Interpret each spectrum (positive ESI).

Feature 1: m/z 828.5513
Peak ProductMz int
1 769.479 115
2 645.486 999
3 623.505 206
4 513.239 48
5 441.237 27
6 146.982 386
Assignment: Likely formula C46H80NO8P ([M+Na]+, ion C46H80NNaO8P+). Class: Glycerophospholipids. Retention 18.5 min.
Peaks:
  146.982 C2H5NaO4P+
  513.239 C27H39NaO6P+
  623.505 C41H67O4+
  769.479 C43H71NaO8P+ (loss of C3H9N)

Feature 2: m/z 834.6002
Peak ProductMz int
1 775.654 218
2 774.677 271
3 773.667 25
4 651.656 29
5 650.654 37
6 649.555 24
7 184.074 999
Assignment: PC 40:6, C48H84NO8P, [M+H]+; phosphatidylcholine by its class-specific fragments. Only the total of carbons and double bonds is known. Retention 19.9 min.
Peaks:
  184.074 C5H15NO4P+

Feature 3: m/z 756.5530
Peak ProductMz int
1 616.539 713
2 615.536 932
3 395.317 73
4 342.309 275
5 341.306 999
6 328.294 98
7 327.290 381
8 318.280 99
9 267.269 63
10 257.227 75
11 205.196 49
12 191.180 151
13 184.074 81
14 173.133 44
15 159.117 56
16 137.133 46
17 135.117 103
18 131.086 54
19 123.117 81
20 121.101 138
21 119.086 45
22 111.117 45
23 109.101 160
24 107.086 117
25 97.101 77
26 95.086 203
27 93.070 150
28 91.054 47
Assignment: The ion is C42H79NO8P+. Class: Glycerophospholipids. Retention 21.6 min.
Peaks:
  91.054 C7H7+
  93.070 C7H9+
  95.086 C7H11+
  97.101 C7H13+
  107.086 C8H11+
  109.101 C8H13+
  111.117 C8H15+
  119.086 C9H11+
  121.101 C9H13+
  123.117 C9H15+
  131.086 C10H11+
  135.117 C10H15+
  137.133 C10H17+
  159.117 C12H15+
  173.133 C13H17+
  184.074 C5H15NO4P+
  191.180 C14H23+
  205.196 C15H25+
  257.227 C19H29+
  267.269 C18H35O+
  318.280 C21H36NO+
  327.290 C20H39O3+
  341.306 C21H41O3+
  395.317 C24H43O4+
  615.536 C40H71O4+

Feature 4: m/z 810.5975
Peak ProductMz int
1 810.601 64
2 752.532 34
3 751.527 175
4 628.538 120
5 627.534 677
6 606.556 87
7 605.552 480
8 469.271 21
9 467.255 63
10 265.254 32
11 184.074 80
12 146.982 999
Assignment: The ion is C44H86NNaO8P+. Class: Glycerophospholipids. Retention 22.2 min.
Peaks:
  146.982 C2H5NaO4P+
  467.255 C23H41NaO6P+
  605.552 C39H73O4+
  751.527 C41H77NaO8P+ (loss of C3H9N)
  810.601 C44H86NNaO8P+ precursor

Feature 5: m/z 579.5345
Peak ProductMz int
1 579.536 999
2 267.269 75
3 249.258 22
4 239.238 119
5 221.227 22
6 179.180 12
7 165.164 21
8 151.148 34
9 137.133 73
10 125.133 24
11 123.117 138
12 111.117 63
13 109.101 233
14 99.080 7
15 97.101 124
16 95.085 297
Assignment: The ion is C37H71O4+. Class: Glycerolipids. Retention 24.3 min.
Peaks:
  95.085 C7H11+
  97.101 C7H13+
  109.101 C8H13+
  111.117 C8H15+
  123.117 C9H15+
  125.133 C9H17+
  137.133 C10H17+
  151.148 C11H19+
  165.164 C12H21+
  221.227 C16H29+
  239.238 C16H31O+
  249.258 C18H33+
  267.269 C18H35O+
  579.536 C37H71O4+ precursor

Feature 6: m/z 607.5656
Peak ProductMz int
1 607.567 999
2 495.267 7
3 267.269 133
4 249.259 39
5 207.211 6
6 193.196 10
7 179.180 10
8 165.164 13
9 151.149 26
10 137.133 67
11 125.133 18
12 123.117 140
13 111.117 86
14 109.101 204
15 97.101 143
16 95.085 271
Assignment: The ion is C39H75O4+. Class: Glycerolipids. Retention 25.2 min.
Peaks:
  95.085 C7H11+
  97.101 C7H13+
  109.101 C8H13+
  111.117 C8H15+
  123.117 C9H15+
  125.133 C9H17+
  137.133 C10H17+
  151.149 C11H19+
  165.164 C12H21+
  249.259 C18H33+
  267.269 C18H35O+
  607.567 C39H75O4+ precursor

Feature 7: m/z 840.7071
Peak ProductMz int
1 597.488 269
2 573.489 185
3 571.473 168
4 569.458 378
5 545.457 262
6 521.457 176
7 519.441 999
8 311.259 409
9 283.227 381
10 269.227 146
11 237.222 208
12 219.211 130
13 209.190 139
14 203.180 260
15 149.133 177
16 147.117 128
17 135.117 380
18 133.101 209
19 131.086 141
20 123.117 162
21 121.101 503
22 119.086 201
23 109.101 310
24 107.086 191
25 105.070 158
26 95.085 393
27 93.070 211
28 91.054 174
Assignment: [M+NH4]+ of TG 50:6, C53H90O6 (rule-based lipid annotation). Sum composition; the individual chains are not resolved. Retention 26.1 min.
Peaks:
  91.054 C7H7+
  93.070 C7H9+
  95.085 C7H11+
  105.070 C8H9+
  107.086 C8H11+
  109.101 C8H13+
  119.086 C9H11+
  121.101 C9H13+
  123.117 C9H15+
  131.086 C10H11+
  133.101 C10H13+
  135.117 C10H15+
  147.117 C11H15+
  149.133 C11H17+
  203.180 C15H23+
  209.190 C14H25O+
  219.211 C16H27+
  237.222 C16H29O+
  269.227 C20H29+
  283.227 C17H31O3+
  311.259 C19H35O3+
  519.441 C33H59O4+
  521.457 C33H61O4+
  545.457 C35H61O4+
  569.458 C37H61O4+
  571.473 C37H63O4+
  573.489 C37H65O4+
  597.488 C39H65O4+

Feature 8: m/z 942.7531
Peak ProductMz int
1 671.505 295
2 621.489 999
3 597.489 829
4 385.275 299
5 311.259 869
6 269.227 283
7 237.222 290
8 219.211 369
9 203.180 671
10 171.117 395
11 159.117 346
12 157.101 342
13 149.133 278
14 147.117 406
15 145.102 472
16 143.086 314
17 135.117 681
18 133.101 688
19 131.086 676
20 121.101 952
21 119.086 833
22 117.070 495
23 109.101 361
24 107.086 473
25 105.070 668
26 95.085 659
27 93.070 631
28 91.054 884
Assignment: Level 3: TG 58:11 | C61H96O6 | [M+NH4]+. Sum composition; the individual chains are not resolved. Retention 26.4 min.
Peaks:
  91.054 C7H7+
  93.070 C7H9+
  95.085 C7H11+
  105.070 C8H9+
  107.086 C8H11+
  109.101 C8H13+
  117.070 C9H9+
  119.086 C9H11+
  121.101 C9H13+
  131.086 C10H11+
  133.101 C10H13+
  135.117 C10H15+
  143.086 C11H11+
  145.102 C11H13+
  147.117 C11H15+
  149.133 C11H17+
  157.101 C12H13+
  159.117 C12H15+
  171.117 C13H15+
  203.180 C15H23+
  219.211 C16H27+
  237.222 C16H29O+
  269.227 C20H29+
  311.259 C19H35O3+
  385.275 C25H37O3+
  597.489 C39H65O4+
  621.489 C41H65O4+
  671.505 C45H67O4+

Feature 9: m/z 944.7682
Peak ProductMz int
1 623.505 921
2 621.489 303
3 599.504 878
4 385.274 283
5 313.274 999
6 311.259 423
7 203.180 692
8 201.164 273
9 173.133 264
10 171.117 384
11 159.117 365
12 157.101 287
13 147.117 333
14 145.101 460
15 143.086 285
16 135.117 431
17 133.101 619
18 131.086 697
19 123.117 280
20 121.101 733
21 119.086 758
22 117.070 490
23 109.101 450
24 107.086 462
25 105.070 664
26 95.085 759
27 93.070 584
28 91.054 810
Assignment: Lipid: TG 58:10 (C61H98O6, [M+NH4]+). Sum composition; the individual chains are not resolved. Retention 26.9 min.
Peaks:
  91.054 C7H7+
  93.070 C7H9+
  95.085 C7H11+
  105.070 C8H9+
  107.086 C8H11+
  109.101 C8H13+
  117.070 C9H9+
  119.086 C9H11+
  121.101 C9H13+
  123.117 C9H15+
  131.086 C10H11+
  133.101 C10H13+
  135.117 C10H15+
  143.086 C11H11+
  145.101 C11H13+
  147.117 C11H15+
  157.101 C12H13+
  159.117 C12H15+
  171.117 C13H15+
  173.133 C13H17+
  201.164 C15H21+
  203.180 C15H23+
  311.259 C19H35O3+
  313.274 C19H37O3+
  385.274 C25H37O3+
  599.504 C39H67O4+
  621.489 C41H65O4+
  623.505 C41H67O4+

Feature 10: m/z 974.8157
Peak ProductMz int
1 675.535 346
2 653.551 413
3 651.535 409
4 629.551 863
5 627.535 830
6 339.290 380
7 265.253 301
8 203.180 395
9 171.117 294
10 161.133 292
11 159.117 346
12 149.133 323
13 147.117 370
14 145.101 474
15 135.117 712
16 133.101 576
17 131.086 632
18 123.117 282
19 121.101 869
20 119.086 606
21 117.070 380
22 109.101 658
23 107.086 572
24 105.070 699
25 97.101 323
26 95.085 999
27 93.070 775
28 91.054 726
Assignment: triacylglycerol; TG 60:9; C63H104O6; [M+NH4]+. Retention 27.6 min.
Peaks:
  91.054 C7H7+
  93.070 C7H9+
  95.085 C7H11+
  97.101 C7H13+
  105.070 C8H9+
  107.086 C8H11+
  109.101 C8H13+
  117.070 C9H9+
  119.086 C9H11+
  121.101 C9H13+
  123.117 C9H15+
  131.086 C10H11+
  133.101 C10H13+
  135.117 C10H15+
  145.101 C11H13+
  147.117 C11H15+
  149.133 C11H17+
  159.117 C12H15+
  161.133 C12H17+
  171.117 C13H15+
  203.180 C15H23+
  265.253 C18H33O+
  339.290 C21H39O3+
  627.535 C41H71O4+
  629.551 C41H73O4+
  651.535 C43H71O4+
  653.551 C43H73O4+
  675.535 C45H71O4+

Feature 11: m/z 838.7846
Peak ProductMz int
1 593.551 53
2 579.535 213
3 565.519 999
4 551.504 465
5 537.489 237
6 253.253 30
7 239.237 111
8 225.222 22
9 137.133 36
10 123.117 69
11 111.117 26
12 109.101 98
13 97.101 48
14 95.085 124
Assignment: Lipid: TG 49:0 (C52H100O6, [M+NH4]+). Retention 28.6 min.
Peaks:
  95.085 C7H11+
  97.101 C7H13+
  109.101 C8H13+
  123.117 C9H15+
  239.237 C16H31O+
  537.489 C34H65O4+
  551.504 C35H67O4+
  565.519 C36H69O4+
  579.535 C37H71O4+
  593.551 C38H73O4+

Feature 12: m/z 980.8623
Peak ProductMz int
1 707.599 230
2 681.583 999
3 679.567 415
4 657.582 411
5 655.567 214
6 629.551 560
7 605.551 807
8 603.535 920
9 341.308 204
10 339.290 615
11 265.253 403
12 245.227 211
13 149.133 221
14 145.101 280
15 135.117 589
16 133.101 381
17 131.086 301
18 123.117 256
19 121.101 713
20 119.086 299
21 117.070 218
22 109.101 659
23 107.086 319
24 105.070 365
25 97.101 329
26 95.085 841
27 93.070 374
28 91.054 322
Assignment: The ion is C63H114NO6+. Class: Glycerolipids. Retention 28.7 min.
Peaks:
  91.054 C7H7+
  93.070 C7H9+
  95.085 C7H11+
  97.101 C7H13+
  105.070 C8H9+
  107.086 C8H11+
  109.101 C8H13+
  117.070 C9H9+
  119.086 C9H11+
  121.101 C9H13+
  123.117 C9H15+
  131.086 C10H11+
  133.101 C10H13+
  135.117 C10H15+
  145.101 C11H13+
  149.133 C11H17+
  245.227 C18H29+
  265.253 C18H33O+
  339.290 C21H39O3+
  341.308 C24H39N+•
  603.535 C39H71O4+
  605.551 C39H73O4+
  629.551 C41H73O4+
  655.567 C43H75O4+
  657.582 C43H77O4+
  679.567 C45H75O4+
  681.583 C45H77O4+
  707.599 C47H79O4+

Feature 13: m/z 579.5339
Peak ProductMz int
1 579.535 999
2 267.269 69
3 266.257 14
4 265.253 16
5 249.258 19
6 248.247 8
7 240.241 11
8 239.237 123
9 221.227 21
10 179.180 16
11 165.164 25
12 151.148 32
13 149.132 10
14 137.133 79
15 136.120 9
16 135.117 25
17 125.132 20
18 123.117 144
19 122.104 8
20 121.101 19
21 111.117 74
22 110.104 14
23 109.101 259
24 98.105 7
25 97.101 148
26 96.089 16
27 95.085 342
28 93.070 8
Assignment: The ion is C37H71O4+. Class: Glycerolipids. Retention 28.9 min.
Peaks:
  95.085 C7H11+
  97.101 C7H13+
  109.101 C8H13+
  111.117 C8H15+
  121.101 C9H13+
  123.117 C9H15+
  125.132 C9H17+
  135.117 C10H15+
  137.133 C10H17+
  151.148 C11H19+
  165.164 C12H21+
  179.180 C13H23+
  221.227 C16H29+
  239.237 C16H31O+
  249.258 C18H33+
  265.253 C18H33O+
  267.269 C18H35O+
  579.535 C37H71O4+ precursor

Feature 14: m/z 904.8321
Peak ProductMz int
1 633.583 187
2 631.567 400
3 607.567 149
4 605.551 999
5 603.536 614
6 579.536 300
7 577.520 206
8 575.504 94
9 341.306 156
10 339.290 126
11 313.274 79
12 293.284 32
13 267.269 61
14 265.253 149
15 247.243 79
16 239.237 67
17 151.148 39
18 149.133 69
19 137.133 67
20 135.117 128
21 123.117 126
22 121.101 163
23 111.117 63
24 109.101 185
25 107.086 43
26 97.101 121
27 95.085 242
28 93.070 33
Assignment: Level 3: TG 54:2 | C57H106O6 | [M+NH4]+. Sum composition; the individual chains are not resolved. Retention 29.1 min.
Peaks:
  95.085 C7H11+
  97.101 C7H13+
  107.086 C8H11+
  109.101 C8H13+
  111.117 C8H15+
  121.101 C9H13+
  123.117 C9H15+
  135.117 C10H15+
  137.133 C10H17+
  149.133 C11H17+
  239.237 C16H31O+
  247.243 C18H31+
  265.253 C18H33O+
  267.269 C18H35O+
  313.274 C19H37O3+
  339.290 C21H39O3+
  341.306 C21H41O3+
  575.504 C37H67O4+
  577.520 C37H69O4+
  579.536 C37H71O4+
  603.536 C39H71O4+
  605.551 C39H73O4+
  607.567 C39H75O4+
  631.567 C41H75O4+
  633.583 C41H77O4+

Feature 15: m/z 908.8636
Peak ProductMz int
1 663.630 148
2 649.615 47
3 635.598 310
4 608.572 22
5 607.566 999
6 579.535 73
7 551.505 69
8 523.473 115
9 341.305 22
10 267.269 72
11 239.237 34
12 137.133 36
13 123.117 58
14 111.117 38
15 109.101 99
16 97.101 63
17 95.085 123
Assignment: triacylglycerol; TG 54:0; C57H110O6; [M+NH4]+. Sum composition; the individual chains are not resolved. Retention 30.5 min.
Peaks:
  95.085 C7H11+
  97.101 C7H13+
  109.101 C8H13+
  123.117 C9H15+
  267.269 C18H35O+
  523.473 C33H63O4+
  551.505 C35H67O4+
  579.535 C37H71O4+
  607.566 C39H75O4+
  635.598 C41H79O4+
  649.615 C42H81O4+
  663.630 C43H83O4+

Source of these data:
Organism or sample type: Homo sapiens
Mass spectrometer: LTQ Orbitrap Velos
Preparation in this study: Lipids extracted from cell monolayers by chloroform/methanol (MPLEx); lipid phase analysed by LC-MS/MS on an LTQ Orbitrap Velos, positive mode.
Material: hepatocarcinoma cell line cells
Time: 8 h
Method: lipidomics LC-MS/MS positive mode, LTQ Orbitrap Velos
Treatment: mock infection (no virus)
Extract: chloroform/methanol lipid phase (MPLEx)
Study: Hepatocarcinoma cell line Lipidome response to Ebola (GNPS)
